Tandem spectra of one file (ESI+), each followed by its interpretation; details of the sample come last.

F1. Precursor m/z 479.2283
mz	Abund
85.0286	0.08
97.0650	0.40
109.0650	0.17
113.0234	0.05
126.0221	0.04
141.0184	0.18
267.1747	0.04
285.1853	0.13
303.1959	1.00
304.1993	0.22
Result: C25H35O9+; most likely C25H34O9 as [M+H]+. No structure assigned. Class: Steroids and steroid derivatives. Observed at 185 s.
Candidates for C25H34O9 [M+H]+, with the chance of each: 4-Hadg, CC12CCC3C(CCC4=C(OC5OC(C(=O)O)C(O)C(O)C5O)C(=O)CCC43C)C1CCC2=O, p=7%; CC12CCC(=O)C=C1CCC1C2CCC2(C)C(OC3OC(C(=O)O)C(O)C(O)C3O)C(=O)CC12 (in silico), p=3%; other, p=90%
Assigned peaks: 85.0286 C4H5O2+; 97.0650 C6H9O+; 109.0650 C7H9O+; 113.0234 C5H5O3+; 141.0184 C6H5O4+; 267.1747 C19H23O+; 285.1853 C19H25O2+ (C6H10O7 lost); 303.1959 C19H27O3+ (C6H8O6 lost)

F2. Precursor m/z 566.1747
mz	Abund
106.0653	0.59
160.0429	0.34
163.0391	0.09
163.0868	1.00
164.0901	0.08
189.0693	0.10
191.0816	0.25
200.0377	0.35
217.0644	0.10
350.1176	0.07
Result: C24H32N5O7S2+; most likely C24H31N5O7S2 as [M+H]+. No structure assigned. Observed at 187 s.
Candidates for C24H31N5O7S2 [M+H]+, with the chance of each: CC1(C)SC(C(NC(=O)C(N)c2ccccc2)C(=O)NC2C(=O)N3C2SC(C)(C)C3C(=O)O)NC1C(=O)O (in silico), p=12%; other, p=88%
Assigned peaks: 106.0653 C7H8N+; 160.0429 C6H10NO2S+; 163.0391 C9H7O3+; 163.0868 C9H11N2O+; 191.0816 C10H11N2O2+; 200.0377 C8H10NO3S+

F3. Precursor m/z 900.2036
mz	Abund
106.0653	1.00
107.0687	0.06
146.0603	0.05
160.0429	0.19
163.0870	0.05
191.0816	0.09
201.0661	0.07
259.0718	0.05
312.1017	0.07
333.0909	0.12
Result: Not annotated. Observed at 189 s.

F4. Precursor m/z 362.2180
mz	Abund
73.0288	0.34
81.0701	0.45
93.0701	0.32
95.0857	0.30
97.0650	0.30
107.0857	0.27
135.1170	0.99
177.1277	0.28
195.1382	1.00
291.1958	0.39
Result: C17H32NO7+; most likely C17H28O7 as [M+NH4]+. No structure assigned. Observed at 190 s.
Candidates for C17H28O7 [M+NH4]+, with the chance of each: CCC=CCC1C(CC(=O)O)CCC1OC1OCC(O)C(O)C1O (in silico), p=12%; other, p=88%
Assigned peaks: 73.0288 C3H5O2+; 81.0701 C6H9+; 93.0701 C7H9+; 95.0857 C7H11+; 97.0650 C6H9O+; 107.0857 C8H11+; 135.1170 C10H15+; 177.1277 C12H17O+ (C5H15NO6 lost); 195.1382 C12H19O2+ (C5H13NO5 lost)

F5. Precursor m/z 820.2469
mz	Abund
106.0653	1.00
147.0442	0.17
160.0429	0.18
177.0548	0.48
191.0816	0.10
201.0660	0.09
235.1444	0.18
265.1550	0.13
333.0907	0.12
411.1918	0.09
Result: Unknown. Observed at 190 s.

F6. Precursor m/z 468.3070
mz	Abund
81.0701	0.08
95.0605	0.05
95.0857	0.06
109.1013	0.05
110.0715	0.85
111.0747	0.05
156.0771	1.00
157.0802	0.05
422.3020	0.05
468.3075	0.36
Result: C24H42N3O6+; most likely C24H41N3O6 as [M+H]+. No structure assigned. Observed at 191 s.
Assigned peaks: 81.0701 C6H9+; 95.0605 C5H7N2+; 95.0857 C7H11+; 109.1013 C8H13+; 110.0715 C5H8N3+; 156.0771 C6H10N3O2+; 422.3020 C23H40N3O4+ (CH2O2 lost); 468.3075 C24H42N3O6+ (precursor)

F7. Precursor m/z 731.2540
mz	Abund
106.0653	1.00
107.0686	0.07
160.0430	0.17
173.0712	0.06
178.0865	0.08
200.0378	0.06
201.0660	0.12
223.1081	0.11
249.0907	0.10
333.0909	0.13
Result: The ion is C33H43N6O9S2+. Class: Carboxylic acids and derivatives. Observed at 192 s.
Assigned peaks: 106.0653 C7H8N+; 160.0430 C6H10NO2S+; 173.0712 C10H9N2O+; 178.0865 C10H12NO2+; 200.0378 C8H10NO3S+; 223.1081 C11H15N2O3+

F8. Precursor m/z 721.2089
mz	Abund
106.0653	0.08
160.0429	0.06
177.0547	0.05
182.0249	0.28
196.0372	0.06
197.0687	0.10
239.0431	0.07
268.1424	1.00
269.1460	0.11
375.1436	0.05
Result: Unknown. Observed at 193 s.

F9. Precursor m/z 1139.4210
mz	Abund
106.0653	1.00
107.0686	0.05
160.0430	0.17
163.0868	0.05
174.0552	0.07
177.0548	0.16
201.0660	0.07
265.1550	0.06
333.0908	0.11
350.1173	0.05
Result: Unassigned. Observed at 194 s.

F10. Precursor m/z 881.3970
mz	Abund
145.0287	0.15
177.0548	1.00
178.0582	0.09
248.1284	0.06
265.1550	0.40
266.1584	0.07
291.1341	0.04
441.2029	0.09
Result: The ion is C48H57N4O12+. Class: Cinnamic acids and derivatives. Observed at 195 s.
Candidates for C24H28N2O6 [2M+H]+, with the chance of each: Diferuloyl putrescine, COc1cc(C=CC(=O)NCCCCNC(=O)C=Cc2ccc(O)c(OC)c2)ccc1O, p=30%; other, p=70%
Assigned peaks: 145.0287 C9H5O2+; 177.0548 C10H9O3+; 248.1284 C14H18NO3+; 265.1550 C14H21N2O3+; 291.1341 C15H19N2O4+; 441.2029 C24H29N2O6+

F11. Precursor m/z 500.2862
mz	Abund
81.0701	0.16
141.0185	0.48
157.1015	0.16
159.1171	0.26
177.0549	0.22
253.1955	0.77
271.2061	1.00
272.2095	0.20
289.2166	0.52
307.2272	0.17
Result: C25H42NO9+; most likely C25H38O9 as [M+NH4]+. No structure assigned. Class: Steroids and steroid derivatives. Observed at 200 s.
Assigned peaks: 81.0701 C6H9+; 141.0185 C6H5O4+; 157.1015 C12H13+; 159.1171 C12H15+; 177.0549 C10H9O3+; 253.1955 C19H25+; 271.2061 C19H27O+; 289.2166 C19H29O2+; 307.2272 C19H31O3+ (C6H11NO6 lost)

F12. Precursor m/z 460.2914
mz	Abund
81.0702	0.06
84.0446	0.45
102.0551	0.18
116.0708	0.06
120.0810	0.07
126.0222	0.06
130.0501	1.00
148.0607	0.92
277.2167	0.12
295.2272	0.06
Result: C23H42NO8+; most likely C23H41NO8 as [M+H]+. No structure assigned. Class: Carboxylic acids and derivatives. Observed at 201 s.
Assigned peaks: 81.0702 C6H9+; 84.0446 C4H6NO+; 102.0551 C4H8NO2+; 116.0708 C5H10NO2+; 120.0810 C8H10N+; 130.0501 C5H8NO3+; 148.0607 C5H10NO4+; 277.2167 C18H29O2+ (C5H13NO6 lost); 295.2272 C18H31O3+ (C5H11NO5 lost)

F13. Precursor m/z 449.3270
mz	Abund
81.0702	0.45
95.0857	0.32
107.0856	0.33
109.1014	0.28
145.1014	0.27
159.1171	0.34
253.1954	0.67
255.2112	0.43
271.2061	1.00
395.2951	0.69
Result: The ion is C27H45O5+. Class: Steroids and steroid derivatives. Observed at 202 s.
Candidates, with the chance of each: CC(CCC(O)C(C)C1C(O)CC2C3C(O)CC4CC(O)CCC4(C)C3CCC21C)C(=O)O as [M+H-H2O]+, p=17%; CC(CCC(O)C(C)C1CCC2C3C(O)CC4CC(O)CCC4(C)C3CC(O)C12C)C(=O)O as [M+H-H2O]+, p=9%; CC1CCC(C(C)C2CCC3C4C(O)CC5CC(O)CCC5(C)C4CC(O)C23C)OC1=O as [M+H]+, p=3%; CC(CCC(O)C(C)C(=O)O)C1C(O)CC2C3C(O)CC4CC(O)CCC4(C)C3CCC21C as [M+H-H2O]+, p=3%; other, p=68%
Assigned peaks: 81.0702 C6H9+; 95.0857 C7H11+; 107.0856 C8H11+; 109.1014 C8H13+; 145.1014 C11H13+; 159.1171 C12H15+; 255.2112 C19H27+ (C8H18O5 lost); 271.2061 C19H27O+ (C8H18O4 lost); 395.2951 C27H39O2+ (3 H2O lost)

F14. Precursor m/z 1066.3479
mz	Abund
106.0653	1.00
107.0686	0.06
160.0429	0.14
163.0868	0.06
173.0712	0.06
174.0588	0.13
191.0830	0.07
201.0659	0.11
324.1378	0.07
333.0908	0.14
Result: Unassigned. Observed at 203 s.

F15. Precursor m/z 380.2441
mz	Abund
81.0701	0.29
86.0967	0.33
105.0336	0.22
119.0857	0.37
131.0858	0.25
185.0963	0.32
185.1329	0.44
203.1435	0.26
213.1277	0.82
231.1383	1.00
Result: The ion is C21H34NO5+. Observed at 204 s.
Assigned peaks: 81.0701 C6H9+; 86.0967 C5H12N+; 105.0336 C7H5O+; 119.0857 C9H11+; 131.0858 C10H11+; 185.0963 C13H13O+ (C8H21NO4 lost); 185.1329 C14H17+ (C7H17NO5 lost); 203.1435 C14H19O+ (C7H15NO4 lost); 231.1383 C15H19O2+ (C6H15NO3 lost)

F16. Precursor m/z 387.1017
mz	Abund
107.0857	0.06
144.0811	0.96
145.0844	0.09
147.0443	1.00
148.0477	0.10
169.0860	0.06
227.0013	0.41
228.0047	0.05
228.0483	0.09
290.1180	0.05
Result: C19H19N2O5S+; most likely C19H18N2O5S as [M+H]+. No structure assigned. Observed at 206 s.
Candidates for C19H18N2O5S [M+H]+, with the chance of each: O=C(C=Cc1ccc(OS(=O)(=O)O)cc1)NCCc1c[nH]c2ccccc12 (in silico), p=22%; other, p=78%
Assigned peaks: 107.0857 C8H11+; 144.0811 C10H10N+; 147.0443 C9H7O2+; 169.0860 C9H13O3+; 227.0013 C9H7O5S+ (C10H12N2 lost); 228.0483 C13H10NOS+ (C6H9NO4 lost); 290.1180 C19H16NO2+ (H3NO3S lost)

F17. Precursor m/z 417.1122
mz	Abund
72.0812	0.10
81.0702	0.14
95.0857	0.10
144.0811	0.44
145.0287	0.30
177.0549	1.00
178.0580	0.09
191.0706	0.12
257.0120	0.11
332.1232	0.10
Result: C20H21N2O6S+; most likely C20H20N2O6S as [M+H]+. No structure assigned. Observed at 207 s.
Candidates for C20H20N2O6S [M+H]+, with the chance of each: COc1cc(C=CC(=O)NCCc2c[nH]c3ccccc23)ccc1OS(=O)(=O)O (in silico), p=22%; other, p=78%
Assigned peaks: 72.0812 C4H10N+; 81.0702 C6H9+; 95.0857 C7H11+; 144.0811 C10H10N+; 145.0287 C9H5O2+; 177.0549 C10H9O3+; 191.0706 C11H11O3+; 257.0120 C10H9O6S+ (C10H12N2 lost)

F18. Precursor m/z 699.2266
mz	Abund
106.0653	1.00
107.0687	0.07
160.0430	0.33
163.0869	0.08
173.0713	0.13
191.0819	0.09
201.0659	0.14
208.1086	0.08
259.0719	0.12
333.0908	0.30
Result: The ion is C32H39N6O8S2+. Class: Peptidomimetics. Observed at 207 s.
Assigned peaks: 106.0653 C7H8N+; 160.0430 C6H10NO2S+; 163.0869 C9H11N2O+; 173.0713 C10H9N2O+; 191.0819 C10H11N2O2+; 208.1086 C10H14N3O2+

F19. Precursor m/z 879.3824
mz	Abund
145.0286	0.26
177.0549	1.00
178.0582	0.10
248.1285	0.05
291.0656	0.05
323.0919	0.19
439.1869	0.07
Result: No annotation. Observed at 209 s.

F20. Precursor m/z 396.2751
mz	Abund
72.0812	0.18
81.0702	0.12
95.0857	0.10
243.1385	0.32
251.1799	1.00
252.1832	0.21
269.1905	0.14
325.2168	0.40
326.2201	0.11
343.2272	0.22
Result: C22H38NO5+; most likely C22H34O5 as [M+NH4]+. No structure assigned. Class: Steroids and steroid derivatives. Observed at 211 s.
Assigned peaks: 81.0702 C6H9+; 95.0857 C7H11+; 251.1799 C19H23+ (C3H15NO5 lost); 269.1905 C19H25O+ (C3H13NO4 lost); 325.2168 C22H29O2+ (H9NO3 lost); 343.2272 C22H31O3+ (2 H2O + NH3 lost)

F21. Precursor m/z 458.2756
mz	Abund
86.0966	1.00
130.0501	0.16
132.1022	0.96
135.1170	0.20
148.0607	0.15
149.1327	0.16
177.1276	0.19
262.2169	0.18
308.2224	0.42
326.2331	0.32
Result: The ion is C23H40NO8+. Class: Carboxylic acids and derivatives. Observed at 212 s.
Assigned peaks: 86.0966 C5H12N+; 130.0501 C5H8NO3+; 132.1022 C6H14NO2+; 135.1170 C10H15+; 148.0607 C5H10NO4+; 149.1327 C11H17+; 177.1276 C12H17O+; 262.2169 C17H28NO+ (C6H12O7 lost); 308.2224 C18H30NO3+ (C5H10O5 lost); 326.2331 C18H32NO4+ (C5H8O4 lost)

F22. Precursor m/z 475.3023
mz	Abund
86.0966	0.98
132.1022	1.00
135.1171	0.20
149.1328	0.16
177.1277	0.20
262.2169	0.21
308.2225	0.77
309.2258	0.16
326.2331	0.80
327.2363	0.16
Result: C23H43N2O8+; most likely C23H39NO8 as [M+NH4]+. No structure assigned. Class: Carboxylic acids and derivatives. Observed at 212 s.
Candidates for C23H39NO8 [M+NH4]+, with the chance of each: CCC=CCC1C(CC(=O)NC(C(=O)O)C(C)CC)CCC1OC1OCC(O)C(O)C1O (in silico), p=10%; other, p=90%
Assigned peaks: 86.0966 C5H12N+; 132.1022 C6H14NO2+; 135.1171 C10H15+; 149.1328 C11H17+; 177.1277 C12H17O+; 262.2169 C17H28NO+; 308.2225 C18H30NO3+ (C5H13NO5 lost); 326.2331 C18H32NO4+ (C5H11NO4 lost)

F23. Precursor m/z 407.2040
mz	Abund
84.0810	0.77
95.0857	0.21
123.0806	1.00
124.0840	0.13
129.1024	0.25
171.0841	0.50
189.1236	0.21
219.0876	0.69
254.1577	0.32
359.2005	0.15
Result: C18H35N2O4S2+; most likely C18H34N2O4S2 as [M+H]+. No structure assigned. Class: Carboxylic acids and derivatives. Observed at 213 s.
Candidates for C18H34N2O4S2 [M+H]+, with the chance of each: CSCCC(CCCCC(=O)NCCCCC(NC(C)=O)C(=O)O)SC (in silico), p=12%; other, p=88%
Assigned peaks: 84.0810 C5H10N+; 95.0857 C7H11+; 123.0806 C8H11O+; 129.1024 C6H13N2O+; 171.0841 C9H15OS+; 189.1236 C8H17N2O3+; 219.0876 C10H19OS2+ (C8H16N2O3 lost); 254.1577 C14H24NOS+ (C4H11NO3S lost); 359.2005 C17H31N2O4S+ (CH4S lost)

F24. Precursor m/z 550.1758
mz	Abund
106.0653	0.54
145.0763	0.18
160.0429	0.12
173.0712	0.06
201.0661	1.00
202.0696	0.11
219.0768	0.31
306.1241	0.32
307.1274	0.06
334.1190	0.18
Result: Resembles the [M+H]+ spectrum of Apalcillin (CC1(C)SC2C(NC(=O)C(NC(=O)c3cnc4cccnc4c3O)c3ccccc3)C(=O)N2C1C(=O)O, m/z 522.1442); the precursor differs by +C2H4. Ion C27H28N5O6S+, neutral C27H27N5O6S. The formula is firmer than the structure. Observed at 215 s.
Assigned peaks: 106.0653 C7H8N+; 160.0429 C6H10NO2S+; 173.0712 C10H9N2O+; 219.0768 C11H11N2O3+

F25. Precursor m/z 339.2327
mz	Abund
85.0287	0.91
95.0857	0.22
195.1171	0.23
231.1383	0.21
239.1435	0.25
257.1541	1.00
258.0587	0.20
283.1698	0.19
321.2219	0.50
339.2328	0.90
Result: Tentative composition C23H31O2+. This ion alone may not settle the call. Observed at 216 s.
Assigned peaks: 85.0287 C4H5O2+; 95.0857 C7H11+; 195.1171 C15H15+ (C8H16O2 lost); 231.1383 C15H19O2+ (C8H12 lost); 239.1435 C17H19O+ (C6H12O lost); 257.1541 C17H21O2+ (C6H10 lost); 283.1698 C19H23O2+ (C4H8 lost); 321.2219 C23H29O+ (H2O lost); 339.2328 C23H31O2+ (precursor)

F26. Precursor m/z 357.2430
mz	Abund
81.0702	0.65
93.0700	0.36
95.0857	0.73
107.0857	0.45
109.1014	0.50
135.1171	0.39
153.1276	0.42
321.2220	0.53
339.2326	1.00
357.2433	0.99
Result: The ion is C23H33O3+. Observed at 216 s.
Assigned peaks: 81.0702 C6H9+; 93.0700 C7H9+; 95.0857 C7H11+; 107.0857 C8H11+; 109.1014 C8H13+; 135.1171 C10H15+; 153.1276 C10H17O+; 321.2220 C23H29O+ (2 H2O lost); 339.2326 C23H31O2+ (H2O lost); 357.2433 C23H33O3+ (precursor)

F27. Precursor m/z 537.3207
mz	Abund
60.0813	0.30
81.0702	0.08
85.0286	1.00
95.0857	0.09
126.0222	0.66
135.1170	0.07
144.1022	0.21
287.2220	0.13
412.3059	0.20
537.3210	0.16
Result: C25H49N2O8S+; most likely C25H48N2O8S as [M+H]+. No structure assigned. Class: Fatty Acyls. Observed at 217 s.
Candidates for C25H48N2O8S [M+H]+, with the chance of each: C[N+](C)(C)CC(CC(=O)[O-])OC(=O)CCCCCCCCCCCCCCC(=O)NCCS(=O)(=O)O (in silico), p=21%; other, p=79%
Assigned peaks: 60.0813 C3H10N+; 81.0702 C6H9+; 85.0286 C4H5O2+; 95.0857 C7H11+; 126.0222 C2H8NO3S+; 135.1170 C10H15+; 144.1022 C7H14NO2+; 287.2220 C16H31O4+; 412.3059 C23H42NO5+ (C2H7NO3S lost); 537.3210 C25H49N2O8S+ (precursor)

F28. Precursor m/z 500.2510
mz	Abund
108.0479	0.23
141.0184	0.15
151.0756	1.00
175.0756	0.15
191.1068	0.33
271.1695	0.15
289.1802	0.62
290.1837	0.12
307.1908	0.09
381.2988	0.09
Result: C24H38NO10+; most likely C24H34O10 as [M+NH4]+. No structure assigned. Observed at 218 s.
Assigned peaks: 141.0184 C6H5O4+; 151.0756 C9H11O2+; 175.0756 C11H11O2+; 191.1068 C12H15O2+; 271.1695 C18H23O2+; 289.1802 C18H25O3+; 307.1908 C18H27O4+ (C6H11NO6 lost)

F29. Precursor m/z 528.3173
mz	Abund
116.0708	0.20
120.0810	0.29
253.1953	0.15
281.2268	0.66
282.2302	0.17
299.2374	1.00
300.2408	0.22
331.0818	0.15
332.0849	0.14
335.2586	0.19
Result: The ion is C27H46NO9+. Class: Steroids and steroid derivatives. Observed at 219 s.
Assigned peaks: 253.1953 C19H25+; 281.2268 C21H29+; 299.2374 C21H31O+; 335.2586 C21H35O3+ (C6H11NO6 lost)

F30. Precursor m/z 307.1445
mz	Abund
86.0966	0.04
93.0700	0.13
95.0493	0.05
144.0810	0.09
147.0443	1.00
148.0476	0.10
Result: C19H19N2O2+; most likely C19H18N2O2 as [M+H]+. No structure assigned. Class: Indoles and derivatives. Observed at 227 s.
Assigned peaks: 86.0966 C5H12N+; 93.0700 C7H9+; 95.0493 C6H7O+; 144.0810 C10H10N+ (C9H9NO2 lost); 147.0443 C9H7O2+ (C10H12N2 lost)

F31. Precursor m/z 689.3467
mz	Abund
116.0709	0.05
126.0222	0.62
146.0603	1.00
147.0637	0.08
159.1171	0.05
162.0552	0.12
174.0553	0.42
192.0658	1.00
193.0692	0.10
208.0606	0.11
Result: Unknown. Observed at 229 s.

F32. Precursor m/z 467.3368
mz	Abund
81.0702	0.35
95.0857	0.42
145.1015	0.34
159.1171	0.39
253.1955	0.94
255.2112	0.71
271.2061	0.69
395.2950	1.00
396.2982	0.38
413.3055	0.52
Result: C27H47O6+; most likely C27H46O6 as [M+H]+. No structure assigned. Class: Steroids and steroid derivatives. Observed at 229 s.
Candidates for C27H46O6 [M+H]+, with the chance of each: CC(CCC(O)C(C)C1C(O)CC2C3C(O)CC4CC(O)CCC4(C)C3CCC21C)C(=O)O, p=23%; CC(CCC(O)C(C)C1CCC2C3C(O)CC4CC(O)CCC4(C)C3CC(O)C12C)C(=O)O, p=13%; CC(CCC(O)C(C)C1CC(O)C2C3C(O)CC4CC(O)CCC4(C)C3CCC12C)C(=O)O, p=5%; other, p=59%
Assigned peaks: 81.0702 C6H9+; 95.0857 C7H11+; 145.1015 C11H13+; 159.1171 C12H15+; 253.1955 C19H25+; 255.2112 C19H27+; 395.2950 C27H39O2+ (H8O4 lost); 413.3055 C27H41O3+ (3 H2O lost)

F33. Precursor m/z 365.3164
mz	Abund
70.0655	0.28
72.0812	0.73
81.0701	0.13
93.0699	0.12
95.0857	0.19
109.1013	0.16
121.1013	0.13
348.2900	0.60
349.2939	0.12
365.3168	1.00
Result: The ion is C22H41N2O2+. Observed at 229 s.
Assigned peaks: 70.0655 C4H8N+; 72.0812 C4H10N+; 81.0701 C6H9+; 93.0699 C7H9+; 95.0857 C7H11+; 109.1013 C8H13+; 121.1013 C9H13+; 348.2900 C22H38NO2+ (NH3 lost); 365.3168 C22H41N2O2+ (precursor)

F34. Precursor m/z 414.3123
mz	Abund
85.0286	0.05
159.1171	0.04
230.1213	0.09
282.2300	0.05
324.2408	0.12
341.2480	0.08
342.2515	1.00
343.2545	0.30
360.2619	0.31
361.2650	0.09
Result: Unknown. Observed at 230 s.

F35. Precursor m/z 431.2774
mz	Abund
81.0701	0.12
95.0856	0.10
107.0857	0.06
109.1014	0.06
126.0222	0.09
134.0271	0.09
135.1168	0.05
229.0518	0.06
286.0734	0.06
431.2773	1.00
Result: C24H40NaO5+; most likely C24H40O5 as [M+Na]+. No structure assigned. Class: Steroids and steroid derivatives. Observed at 236 s.
Assigned peaks: 81.0701 C6H9+; 95.0856 C7H11+; 107.0857 C8H11+; 109.1014 C8H13+; 135.1168 C10H15+; 431.2773 C24H40NaO5+ (precursor)

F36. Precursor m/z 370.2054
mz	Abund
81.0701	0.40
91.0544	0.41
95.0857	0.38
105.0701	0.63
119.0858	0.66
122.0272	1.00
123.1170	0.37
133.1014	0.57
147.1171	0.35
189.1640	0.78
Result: C19H32NO4S+; most likely C19H31NO4S as [M+H]+. No structure assigned. Observed at 245 s.
Candidates for C19H31NO4S [M+H]+, with the chance of each: CCCCCCCC=CC=CC=CC(CC(=O)O)SCC(N)C(=O)O (in silico), p=14%; other, p=86%
Assigned peaks: 81.0701 C6H9+; 91.0544 C7H7+; 95.0857 C7H11+; 105.0701 C8H9+; 119.0858 C9H11+; 122.0272 C3H8NO2S+; 123.1170 C9H15+; 133.1014 C10H13+; 147.1171 C11H15+; 189.1640 C14H21+ (C5H11NO4S lost)

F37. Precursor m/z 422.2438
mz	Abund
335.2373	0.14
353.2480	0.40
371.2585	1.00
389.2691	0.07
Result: Unknown. Observed at 247 s.

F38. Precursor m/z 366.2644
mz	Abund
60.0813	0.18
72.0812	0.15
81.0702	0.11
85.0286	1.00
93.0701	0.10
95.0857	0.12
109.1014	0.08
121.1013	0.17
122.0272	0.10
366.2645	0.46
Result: The ion is C21H36NO4+. Class: Fatty Acyls. Observed at 249 s.
Assigned peaks: 60.0813 C3H10N+; 72.0812 C4H10N+; 81.0702 C6H9+; 85.0286 C4H5O2+; 93.0701 C7H9+; 95.0857 C7H11+; 109.1014 C8H13+; 121.1013 C9H13+; 366.2645 C21H36NO4+ (precursor)

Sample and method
Organism: Mus musculus
Acquired on: Q Exactive
Preparation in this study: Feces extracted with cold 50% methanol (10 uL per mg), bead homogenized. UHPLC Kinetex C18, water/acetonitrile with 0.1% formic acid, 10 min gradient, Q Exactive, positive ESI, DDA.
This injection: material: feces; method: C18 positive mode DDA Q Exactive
Data set: Maternal Infant Mouse Antibiotics
